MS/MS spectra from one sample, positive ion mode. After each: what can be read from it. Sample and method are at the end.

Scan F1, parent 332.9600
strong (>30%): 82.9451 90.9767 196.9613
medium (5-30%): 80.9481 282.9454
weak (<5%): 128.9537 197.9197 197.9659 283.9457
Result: Unknown. RT = 0.6 min

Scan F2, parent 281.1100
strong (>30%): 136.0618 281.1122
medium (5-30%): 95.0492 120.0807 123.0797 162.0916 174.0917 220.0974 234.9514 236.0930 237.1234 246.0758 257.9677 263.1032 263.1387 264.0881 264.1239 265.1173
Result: No annotation. RT = 1.3 min

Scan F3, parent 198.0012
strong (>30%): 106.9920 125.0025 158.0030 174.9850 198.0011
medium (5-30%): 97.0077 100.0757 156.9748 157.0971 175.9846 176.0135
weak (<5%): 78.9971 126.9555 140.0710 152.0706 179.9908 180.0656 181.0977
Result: Not annotated. RT = 1.1 min

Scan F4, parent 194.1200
strong (>30%): 89.0598 135.0441 [C8H7O2+ (loss of C3H9N)] 194.1178 [precursor]
medium (5-30%): 133.0859 136.0475
weak (<5%): 91.0544 93.0700 107.0492 [C7H7O+ (loss of C4H9NO)] 107.0701 141.9705 142.9782 149.0596 151.0969 170.9731 171.0264 176.1064 177.1023
Result: Composition C11H16NO2+; not identified further. Confidence 0.92. RT = 1.1 min

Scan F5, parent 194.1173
strong (>30%): 135.0440 [C8H7O2+ (loss of C3H9N)] 194.1172 [precursor]
medium (5-30%): 89.0598 176.1067 [C11H14NO+ (loss of H2O)] 177.1010
weak (<5%): 91.0543 107.0491 [C7H7O+ (loss of C4H9NO)] 121.0886 133.0859 134.0963 136.0474 136.0757 148.1116 [C10H14N+ (loss of CH2O2)] 151.0754 [C9H11O2+ (loss of C2H5N)] 162.0912 [C10H12NO+ (loss of CH4O)] 165.0910 176.0706 176.1425
Result: Ion C11H16NO2+, likely [M+H]+ of C11H15NO2; structure open. Confidence 0.92. RT = 0.6 min

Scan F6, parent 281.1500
strong (>30%): 281.1497 [precursor]
medium (5-30%): 147.0919 [C9H11N2+] 165.1024 [C9H13N2O+] 237.1225 [C12H17N2O3+ (loss of C2H4O)] 245.1294 [C14H17N2O2+ (loss of 2 H2O)] 249.1230 [C13H17N2O3+ (loss of CH4O)] 263.1035 263.1388 [C14H19N2O3+ (loss of H2O)] 264.0866 264.1230 [C14H18NO4+ (loss of NH3)]
weak (<5%): 178.0852 [C10H12NO2+] 218.0804 [C12H12NO3+ (loss of C2H9NO)] 218.1178 [C13H16NO2+ (loss of CH5NO2)] 220.0969 [C12H14NO3+ (loss of C2H7NO)] 235.1449 [C13H19N2O2+ (loss of CH2O2)] 236.0909 [C12H14NO4+ (loss of C2H7N)] 236.1278 [C13H18NO3+ (loss of CH3NO)] 264.1604
Result: Composition C14H21N2O4+; not identified further. Confidence 0.91. RT = 0.7 min

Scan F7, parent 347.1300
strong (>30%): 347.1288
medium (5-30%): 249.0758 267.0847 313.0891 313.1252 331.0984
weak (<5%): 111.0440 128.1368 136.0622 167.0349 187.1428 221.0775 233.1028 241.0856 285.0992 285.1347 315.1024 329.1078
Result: No annotation. RT = 1.4 min

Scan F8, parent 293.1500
strong (>30%): 293.1501 [precursor]
medium (5-30%): 261.1223 [C14H17N2O3+ (loss of CH4O)] 275.1031 275.1387 [C15H19N2O3+ (loss of H2O)] 276.0881 276.1234 [C15H18NO4+ (loss of NH3)]
weak (<5%): 85.0286 [C4H5O2+] 110.0600 [C6H8NO+] 120.0808 [C8H10N+] 230.0822 [C13H12NO3+ (loss of C2H9NO)] 230.1180 [C14H16NO2+ (loss of CH5NO2)] 247.1446 [C14H19N2O2+ (loss of CH2O2)] 248.0919 [C13H14NO4+ (loss of C2H7N)] 248.1286 [C14H18NO3+ (loss of CH3NO)] 249.1230 [C13H17N2O3+ (loss of C2H4O)] 258.1130 [C15H16NO3+ (loss of H2O + NH3)] 276.1596 277.1179 [C14H17N2O4+ (loss of CH4)]
Result: Composition C15H21N2O4+; not identified further. Confidence 1.00. RT = 0.7 min

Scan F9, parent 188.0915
strong (>30%): 83.0493 [C5H7O+] 84.0446 [C4H6NO+] 111.0441 [C6H7O2+ (loss of C2H7NO2)] 128.0706 [C6H10NO2+ (loss of C2H4O2)] 146.0812 [C6H12NO3+ (loss of C2H2O)] 170.0812 [C8H12NO3+ (loss of H2O)]
medium (5-30%): 85.0285 [C4H5O2+] 86.0601 [C4H8NO+] 86.0965 [C5H12N+] 100.0757 [C5H10NO+ (loss of C3H4O3)] 110.0601 [C6H8NO+ (loss of C2H6O3)] 114.0550 [C5H8NO2+ (loss of C3H6O2)] 126.0548 [C6H8NO2+ (loss of C2H6O2)] 129.0549 [C6H9O3+ (loss of C2H5NO)] 146.0601 152.0707 [C8H10NO2+ (loss of 2 H2O)] 156.0655 [C7H10NO3+ (loss of CH4O)] 188.0935 [precursor]
Result: Composition C8H14NO4+; not identified further. Confidence 0.92. RT = 1.1 min

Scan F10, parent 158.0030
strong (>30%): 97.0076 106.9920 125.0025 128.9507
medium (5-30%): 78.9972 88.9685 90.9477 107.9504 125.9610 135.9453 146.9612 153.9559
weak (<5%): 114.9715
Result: Unassigned. RT = 1.2 min

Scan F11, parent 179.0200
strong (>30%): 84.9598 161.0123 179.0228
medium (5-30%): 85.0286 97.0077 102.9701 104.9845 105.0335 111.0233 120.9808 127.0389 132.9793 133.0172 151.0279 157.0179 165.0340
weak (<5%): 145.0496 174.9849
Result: Not annotated. RT = 0.8 min

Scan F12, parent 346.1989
strong (>30%): 158.0813 [C7H12NO3+] 346.1997 [precursor]
medium (5-30%): 140.0706 [C7H10NO2+] 159.0847 172.0969 [C8H14NO3+] 246.1811 [C11H24N3O3+] 328.1871 [C15H26N3O5+ (loss of H2O)] 329.0809
weak (<5%): 109.0646 [C7H9O+] 116.0709 152.0712 [C8H10NO2+] 154.0861 [C8H12NO2+] 229.1545 247.0972 283.0834 293.0993 311.0739 311.1089
Result: Ion C15H28N3O6+, likely [M+H]+ of C15H27N3O6; structure open. Class: Carboxylic acids and derivatives. Confidence 0.94. RT = 1.0 min.
Structure candidates for C15H27N3O6 [M+H]+, most likely first: 0.22 O=C(O)CCC(=O)NCCCCNCCCNC(=O)CCC(=O)O (in silico) | 0.78 other

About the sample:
Source given for the study: environmental samples
MS platform: Q Exactive
Preparation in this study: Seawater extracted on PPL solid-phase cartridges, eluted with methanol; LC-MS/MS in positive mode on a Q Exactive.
Extract: PPL solid-phase extraction
Method: positive mode
Material: seawater dissolved organic matter
Project: Marine DOM Hawaii K-Bay Survey
